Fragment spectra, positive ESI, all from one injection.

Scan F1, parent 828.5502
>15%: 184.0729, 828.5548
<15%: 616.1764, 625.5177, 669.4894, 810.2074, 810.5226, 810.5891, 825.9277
Lipid: PC 40:9 (C48H78NO8P, [M+H]+). Retention time: 5.4 min.
Peak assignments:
- m/z 184.0729 C5H15NO4P+
- m/z 828.5548 C48H79NO8P+ (precursor)

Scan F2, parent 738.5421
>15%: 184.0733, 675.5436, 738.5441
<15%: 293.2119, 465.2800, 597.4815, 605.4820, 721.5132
[M+H]+ of PC O-34:5, C42H76NO7P (rule-based lipid annotation). Retention time: 5.1 min.
Peak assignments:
- m/z 184.0733 C5H15NO4P+
- m/z 465.2800 C26H42O5P+
- m/z 738.5441 C42H77NO7P+ (precursor)

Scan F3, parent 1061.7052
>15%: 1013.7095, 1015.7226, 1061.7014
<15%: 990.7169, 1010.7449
No annotation. Retention time: 5.5 min.

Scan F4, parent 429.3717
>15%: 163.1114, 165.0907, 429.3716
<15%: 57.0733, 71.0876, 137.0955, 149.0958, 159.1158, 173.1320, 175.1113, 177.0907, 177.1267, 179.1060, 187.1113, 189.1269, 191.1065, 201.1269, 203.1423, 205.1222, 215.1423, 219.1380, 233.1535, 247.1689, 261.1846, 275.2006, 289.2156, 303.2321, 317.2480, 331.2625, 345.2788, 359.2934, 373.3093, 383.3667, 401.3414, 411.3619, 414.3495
Ion formula C29H49O2+; adduct and structure open. Retention time: 5.4 min.
Peak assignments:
- m/z 137.0955 C9H13O+
- m/z 149.0958 C10H13O+
- m/z 163.1114 C11H15O+
- m/z 165.0907 C10H13O2+
- m/z 175.1113 C12H15O+
- m/z 177.0907 C11H13O2+
- m/z 187.1113 C13H15O+
- m/z 191.1065 C12H15O2+
- m/z 201.1269 C14H17O+
- m/z 205.1222 C13H17O2+
- m/z 215.1423 C15H19O+
- m/z 219.1380 C14H19O2+
- m/z 233.1535 C15H21O2+
- m/z 247.1689 C16H23O2+
- m/z 275.2006 C18H27O2+
- m/z 289.2156 C19H29O2+
- m/z 303.2321 C20H31O2+
- m/z 317.2480 C21H33O2+
- m/z 359.2934 C24H39O2+ (loss of C5H10)
- m/z 373.3093 C25H41O2+ (loss of C4H8)
- m/z 401.3414 C27H45O2+ (loss of C2H4)
- m/z 411.3619 C29H47O+ (loss of H2O)
- m/z 429.3716 C29H49O2+ (precursor)

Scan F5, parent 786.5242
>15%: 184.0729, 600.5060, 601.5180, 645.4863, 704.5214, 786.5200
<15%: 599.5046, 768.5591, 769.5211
[M+H]+ of PS 36:3, C42H76NO10P (rule-based lipid annotation). Retention time: 5.4 min.
Peak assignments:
- m/z 601.5180 C39H69O4+
- m/z 645.4863 C36H70O7P+
- m/z 704.5214 C38H75NO8P+ (loss of C4H2O2)
- m/z 786.5200 C42H77NO10P+ (precursor)

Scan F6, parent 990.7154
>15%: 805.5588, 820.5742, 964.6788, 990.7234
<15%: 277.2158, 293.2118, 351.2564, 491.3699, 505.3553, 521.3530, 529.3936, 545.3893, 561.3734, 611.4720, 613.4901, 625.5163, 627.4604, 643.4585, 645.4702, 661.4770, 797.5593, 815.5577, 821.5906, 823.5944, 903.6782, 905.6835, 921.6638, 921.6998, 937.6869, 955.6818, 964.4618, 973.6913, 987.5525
No annotation. Retention time: 5.4 min.

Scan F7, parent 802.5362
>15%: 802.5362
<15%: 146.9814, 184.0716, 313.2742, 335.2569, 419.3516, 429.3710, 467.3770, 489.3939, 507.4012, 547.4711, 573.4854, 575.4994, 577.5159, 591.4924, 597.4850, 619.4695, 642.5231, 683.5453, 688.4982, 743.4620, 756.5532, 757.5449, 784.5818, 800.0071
Lipid PC 38:8 (C46H76NO8P, [M+H]+); chains and positions are not fixed. Retention time: 5.7 min.
Peak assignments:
- m/z 313.2742 C19H37O3+
- m/z 335.2569 C21H35O3+
- m/z 419.3516 C27H47O3+
- m/z 429.3710 C29H49O2+
- m/z 489.3939 C31H53O4+
- m/z 507.4012 C31H55O5+
- m/z 547.4711 C35H63O4+
- m/z 573.4854 C37H65O4+
- m/z 577.5159 C37H69O4+
- m/z 743.4620 C43H68O8P+ (loss of C3H9N)
- m/z 802.5362 C46H77NO8P+ (precursor)

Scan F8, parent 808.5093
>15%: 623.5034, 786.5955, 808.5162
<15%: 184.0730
Fragments are those of a phosphatidylserine. Mass fits PS 38:6, C44H74NO10P, as [M+H]+. Retention time: 5.2 min.

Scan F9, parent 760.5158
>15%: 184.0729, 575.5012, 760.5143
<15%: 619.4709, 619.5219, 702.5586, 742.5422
Lipid PS 34:2 (C40H74NO10P, [M+H]+); chains and positions are not fixed. Retention time: 5.3 min.
Peak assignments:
- m/z 184.0729 C5H15NO4P+
- m/z 575.5012 C37H67O4+
- m/z 619.5219 C39H72O3P+
- m/z 760.5143 C40H75NO10P+ (precursor)

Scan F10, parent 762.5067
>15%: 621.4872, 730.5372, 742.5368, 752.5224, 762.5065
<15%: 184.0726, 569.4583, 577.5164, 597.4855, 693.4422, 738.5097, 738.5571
Fragments are those of a phosphatidylethanolamine. Mass fits PE 38:7, C43H72NO8P, as [M+H]+. Retention time: 5.7 min.
Peak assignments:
- m/z 577.5164 C37H69O4+
- m/z 621.4872 C41H65O4+
- m/z 762.5065 C43H73NO8P+ (precursor)

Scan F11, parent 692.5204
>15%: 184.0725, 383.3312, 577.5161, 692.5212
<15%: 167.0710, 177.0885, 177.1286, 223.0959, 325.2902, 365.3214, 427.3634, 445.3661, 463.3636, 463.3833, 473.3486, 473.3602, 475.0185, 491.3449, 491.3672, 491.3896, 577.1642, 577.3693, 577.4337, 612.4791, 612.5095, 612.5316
[M+H]+ of PC 29:0, C37H74NO8P (rule-based lipid annotation). Retention time: 5.6 min.
Peak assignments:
- m/z 167.0710 C9H11O3+
- m/z 184.0725 C5H15NO4P+
- m/z 365.3214 C27H41+
- m/z 491.3896 C27H56O5P+
- m/z 692.5212 C37H75NO8P+ (precursor)

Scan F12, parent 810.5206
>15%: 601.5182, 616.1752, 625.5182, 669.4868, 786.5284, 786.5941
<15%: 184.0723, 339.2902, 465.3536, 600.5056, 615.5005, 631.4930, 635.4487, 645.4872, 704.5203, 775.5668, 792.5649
Fragments are those of a phosphatidylserine. Mass fits PS 38:5, C44H76NO10P, as [M+H]+. Retention time: 5.4 min.
Peak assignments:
- m/z 339.2902 C21H39O3+
- m/z 601.5182 C39H69O4+
- m/z 669.4868 C38H70O7P+

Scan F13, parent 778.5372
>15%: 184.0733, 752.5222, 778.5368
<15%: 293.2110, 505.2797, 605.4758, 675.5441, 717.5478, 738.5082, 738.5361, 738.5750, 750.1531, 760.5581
Ion C44H77NO8P+, likely [M+H]+ of C44H76NO8P; structure open. Class: Glycerophospholipids. Retention time: 5.1 min.
Peak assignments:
- m/z 184.0733 C5H15NO4P+
- m/z 738.5082 C41H73NO8P+ (loss of C3H4)
- m/z 752.5222 C42H75NO8P+ (loss of C2H2)
- m/z 778.5368 C44H77NO8P+ (precursor)

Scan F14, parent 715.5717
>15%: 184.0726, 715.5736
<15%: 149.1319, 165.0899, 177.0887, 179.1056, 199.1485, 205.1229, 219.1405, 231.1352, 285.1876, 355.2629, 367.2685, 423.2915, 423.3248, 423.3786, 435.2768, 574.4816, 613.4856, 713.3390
Lipid: SM 35:2;O2 (C40H79N2O6P, [M+H]+). Retention time: 5.7 min.
Peak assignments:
- m/z 165.0899 C10H13O2+
- m/z 184.0726 C5H15NO4P+
- m/z 205.1229 C13H17O2+
- m/z 715.5736 C40H80N2O6P+ (precursor)

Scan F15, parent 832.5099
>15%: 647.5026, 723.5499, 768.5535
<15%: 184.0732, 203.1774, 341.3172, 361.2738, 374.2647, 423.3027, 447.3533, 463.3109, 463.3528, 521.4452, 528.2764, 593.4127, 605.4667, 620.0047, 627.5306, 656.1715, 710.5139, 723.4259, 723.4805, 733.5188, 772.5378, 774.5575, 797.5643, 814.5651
PS 40:8, C46H74NO10P, [M+H]+; phosphatidylserine by its class-specific fragments. Only the total of carbons and double bonds is known. Retention time: 4.9 min.
Peak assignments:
- m/z 361.2738 C23H37O3+

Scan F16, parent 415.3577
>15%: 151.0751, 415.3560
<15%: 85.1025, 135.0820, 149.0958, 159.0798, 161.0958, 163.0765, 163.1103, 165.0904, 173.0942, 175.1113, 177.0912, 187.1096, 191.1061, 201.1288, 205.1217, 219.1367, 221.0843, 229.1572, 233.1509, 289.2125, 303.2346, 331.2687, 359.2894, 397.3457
Ion formula C28H47O2+; adduct and structure open. Retention time: 4.9 min.
Ranked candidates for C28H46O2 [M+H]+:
- CC(C)=CCCC(C)CCCC(C)CCCC1(C)CCc2cc(O)c(C)c(C)c2O1, p=0.15
- CC(C)=CCCC(C)CCCC(C)CCCC1(C)CCc2c(C)c(O)cc(C)c2O1, p=0.07
- none of these, p=0.78
Peak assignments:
- m/z 149.0958 C10H13O+
- m/z 151.0751 C9H11O2+
- m/z 161.0958 C11H13O+
- m/z 163.0765 C10H11O2+
- m/z 177.0912 C11H13O2+
- m/z 191.1061 C12H15O2+
- m/z 205.1217 C13H17O2+
- m/z 219.1367 C14H19O2+
- m/z 397.3457 C28H45O+ (loss of H2O)
- m/z 415.3560 C28H47O2+ (precursor)

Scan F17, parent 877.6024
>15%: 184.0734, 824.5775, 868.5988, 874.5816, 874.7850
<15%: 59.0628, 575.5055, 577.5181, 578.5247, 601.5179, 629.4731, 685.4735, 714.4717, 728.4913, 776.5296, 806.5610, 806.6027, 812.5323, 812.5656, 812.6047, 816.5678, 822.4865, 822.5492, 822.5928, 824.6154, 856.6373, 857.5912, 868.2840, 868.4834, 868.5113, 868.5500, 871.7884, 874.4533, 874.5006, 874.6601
Unknown. Retention time: 4.7 min.

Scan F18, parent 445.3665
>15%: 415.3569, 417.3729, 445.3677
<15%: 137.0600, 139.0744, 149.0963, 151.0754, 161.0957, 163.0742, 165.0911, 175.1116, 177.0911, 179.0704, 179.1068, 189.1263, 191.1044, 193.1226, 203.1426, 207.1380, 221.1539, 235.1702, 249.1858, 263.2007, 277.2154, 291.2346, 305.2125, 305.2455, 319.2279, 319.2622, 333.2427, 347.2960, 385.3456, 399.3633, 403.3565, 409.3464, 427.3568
Ion formula C29H49O3+; adduct and structure open. Retention time: 4.9 min.
Peak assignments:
- m/z 137.0600 C8H9O2+
- m/z 139.0744 C8H11O2+
- m/z 149.0963 C10H13O+
- m/z 151.0754 C9H11O2+
- m/z 161.0957 C11H13O+
- m/z 163.0742 C10H11O2+
- m/z 165.0911 C10H13O2+
- m/z 175.1116 C12H15O+
- m/z 177.0911 C11H13O2+
- m/z 179.0704 C10H11O3+
- m/z 179.1068 C11H15O2+
- m/z 189.1263 C13H17O+
- m/z 193.1226 C12H17O2+
- m/z 203.1426 C14H19O+
- m/z 207.1380 C13H19O2+
- m/z 221.1539 C14H21O2+
- m/z 235.1702 C15H23O2+
- m/z 249.1858 C16H25O2+
- m/z 263.2007 C17H27O2+
- m/z 277.2154 C18H29O2+
- m/z 305.2125 C19H29O3+
- m/z 305.2455 C20H33O2+
- m/z 319.2279 C20H31O3+
- m/z 319.2622 C21H35O2+
- m/z 333.2427 C21H33O3+
- m/z 347.2960 C23H39O2+ (loss of C6H10O)
- m/z 385.3456 C27H45O+ (loss of C2H4O2)
- m/z 399.3633 C28H47O+ (loss of CH2O2)
- m/z 403.3565 C27H47O2+ (loss of C2H2O)
- m/z 409.3464 C29H45O+ (loss of 2 H2O)
- m/z 415.3569 C28H47O2+ (loss of CH2O)
- m/z 417.3729 C28H49O2+ (loss of CO)
- m/z 427.3568 C29H47O2+ (loss of H2O)
- m/z 445.3677 C29H49O3+ (precursor)

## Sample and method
Sample origin: Rattus norvegicus
Preparation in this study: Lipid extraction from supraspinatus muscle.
Setting: left shoulder
Health: rotator cuff tear
Time: 60 days after surgery
Material: supraspinatus muscle
Data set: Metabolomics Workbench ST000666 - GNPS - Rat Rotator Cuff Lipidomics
Tags: Metabolomics Workbench, ST000666, MS analysis
Accession: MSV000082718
